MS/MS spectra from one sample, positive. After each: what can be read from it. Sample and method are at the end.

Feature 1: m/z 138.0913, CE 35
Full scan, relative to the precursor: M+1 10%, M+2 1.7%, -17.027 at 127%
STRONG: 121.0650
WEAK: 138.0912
Ion formula C8H12NO+; adduct and structure open. Estimated probability 1.00. Elutes at 12.9 min.
Fragment ions: 121.0650: C8H9O+ (loss of NH3) | 138.0912: C8H12NO+ (precursor)

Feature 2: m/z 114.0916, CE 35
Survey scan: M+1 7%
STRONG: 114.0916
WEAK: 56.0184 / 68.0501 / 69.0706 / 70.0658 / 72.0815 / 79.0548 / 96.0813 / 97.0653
Ion formula C6H12NO+; adduct and structure open. Estimated probability 1.00. Elutes at 12.9 min.
Fragment ions: 68.0501: C4H6N+ (loss of C2H6O) | 69.0706: C5H9+ (loss of CH3NO) | 70.0658: C4H8N+ (loss of C2H4O) | 72.0815: C4H10N+ (loss of C2H2O) | 79.0548: C6H7+ (loss of H2O + NH3) | 96.0813: C6H10N+ (loss of H2O) | 97.0653: C6H9O+ (loss of NH3) | 114.0916: C6H12NO+ (precursor)

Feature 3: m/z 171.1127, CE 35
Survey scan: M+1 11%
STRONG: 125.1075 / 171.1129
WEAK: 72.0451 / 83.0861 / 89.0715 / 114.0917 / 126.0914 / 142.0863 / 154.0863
Ion formula C8H15N2O2+; adduct and structure open. Estimated probability 0.99. Elutes at 12.9 min.
Fragment ions: 72.0451: C3H6NO+ (loss of C5H9NO) | 83.0861: C6H11+ (loss of C2H4N2O2) | 89.0715: C3H9N2O+ (loss of C5H6O) | 114.0917: C6H12NO+ (loss of C2H3NO) | 125.1075: C7H13N2+ (loss of CH2O2) | 126.0914: C7H12NO+ (loss of CH3NO) | 142.0863: C7H12NO2+ (loss of CH3N) | 154.0863: C8H12NO2+ (loss of NH3) | 171.1129: C8H15N2O2+ (precursor)

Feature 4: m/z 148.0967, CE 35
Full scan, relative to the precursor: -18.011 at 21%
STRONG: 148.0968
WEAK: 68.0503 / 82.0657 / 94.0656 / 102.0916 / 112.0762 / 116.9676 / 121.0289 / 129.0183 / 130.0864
Ion formula C6H14NO3+; adduct and structure open. Estimated probability 1.00. Elutes at 12.9 min.
Fragment ions: 68.0503: C4H6N+ (loss of C2H8O3) | 82.0657: C5H8N+ (loss of CH6O3) | 94.0656: C6H8N+ (loss of 3 H2O) | 102.0916: C5H12NO+ (loss of CH2O2) | 112.0762: C6H10NO+ (loss of 2 H2O) | 130.0864: C6H12NO2+ (loss of H2O) | 148.0968: C6H14NO3+ (precursor)

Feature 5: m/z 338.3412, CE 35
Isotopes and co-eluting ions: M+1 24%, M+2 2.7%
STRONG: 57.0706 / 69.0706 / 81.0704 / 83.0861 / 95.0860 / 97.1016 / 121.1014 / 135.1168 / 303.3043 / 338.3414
Ion formula C22H44NO+; adduct and structure open. Estimated probability 1.00. Elutes at 12.9 min.
Fragment ions: 57.0706: C4H9+ | 69.0706: C5H9+ | 81.0704: C6H9+ | 83.0861: C6H11+ | 95.0860: C7H11+ | 97.1016: C7H13+ | 121.1014: C9H13+ | 135.1168: C10H15+ | 303.3043: C22H39+ (loss of H2O + NH3) | 338.3414: C22H44NO+ (precursor)

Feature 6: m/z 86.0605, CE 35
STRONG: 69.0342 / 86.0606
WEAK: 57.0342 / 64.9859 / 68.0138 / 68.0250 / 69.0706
Ion formula C4H8NO+; adduct and structure open. Estimated probability 0.90. Elutes at 12.9 min.
Fragment ions: 57.0342: C3H5O+ (loss of CH3N) | 69.0342: C4H5O+ (loss of NH3) | 86.0606: C4H8NO+ (precursor)

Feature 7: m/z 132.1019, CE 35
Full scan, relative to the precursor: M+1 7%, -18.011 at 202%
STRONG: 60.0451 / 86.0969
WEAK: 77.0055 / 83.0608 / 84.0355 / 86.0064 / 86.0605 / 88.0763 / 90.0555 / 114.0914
Ion C6H14NO2+, likely [M+H]+ of C6H13NO2; structure open. Estimated probability 0.95. Elutes at 12.9 min.
Fragment ions: 60.0451: C2H6NO+ (loss of C4H8O) | 86.0605: C4H8NO+ (loss of C2H6O) | 86.0969: C5H12N+ (loss of CH2O2) | 88.0763: C4H10NO+ (loss of C2H4O) | 90.0555: C3H8NO2+ (loss of C3H6) | 114.0914: C6H12NO+ (loss of H2O)
Possible structures for C6H13NO2 [M+H]+ (probability): Leucine, CC(C)CC(N)C(=O)O: 0.22 | 2-(propylamino)propanoic acid, CCCNC(C)C(=O)O: 0.04 | Isoleucine, CCC(C)C(N)C(=O)O: 0.04 | something else: 0.70

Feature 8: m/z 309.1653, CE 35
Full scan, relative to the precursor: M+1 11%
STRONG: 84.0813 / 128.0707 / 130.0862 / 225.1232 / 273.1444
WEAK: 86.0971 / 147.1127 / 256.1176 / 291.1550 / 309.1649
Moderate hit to fructosyl-lysine, NC(CCCCNCC(=O)C(O)C(O)C(O)CO)C(=O)O; C12H24N2O7 as [M+H]+. The formula is firmer than the structure. Elutes at 12.9 min.
Fragment ions: 84.0813: C5H10N+ | 86.0971: C5H12N+ | 128.0707: C6H10NO2+ | 130.0862: C6H12NO2+ | 147.1127: C6H15N2O2+ | 225.1232: C11H17N2O3+ (loss of CH8O4) | 256.1176: C12H18NO5+ (loss of 2 H2O + NH3) | 273.1444: C12H21N2O5+ (loss of 2 H2O) | 291.1550: C12H23N2O6+ (loss of H2O) | 309.1649: C12H25N2O7+ (precursor)

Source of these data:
Organism or sample type: Bacteroides fragilis
MS platform: Thermo Q-Exactive HF
Preparation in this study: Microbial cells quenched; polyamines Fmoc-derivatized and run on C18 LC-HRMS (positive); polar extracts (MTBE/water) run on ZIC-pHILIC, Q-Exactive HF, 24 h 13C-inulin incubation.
Material: microbial cells
Treatment: 13C-labelled inulin tracer
Strain: ATCC 25285
Method: HILIC-HRMS
Time: 24 h
Project: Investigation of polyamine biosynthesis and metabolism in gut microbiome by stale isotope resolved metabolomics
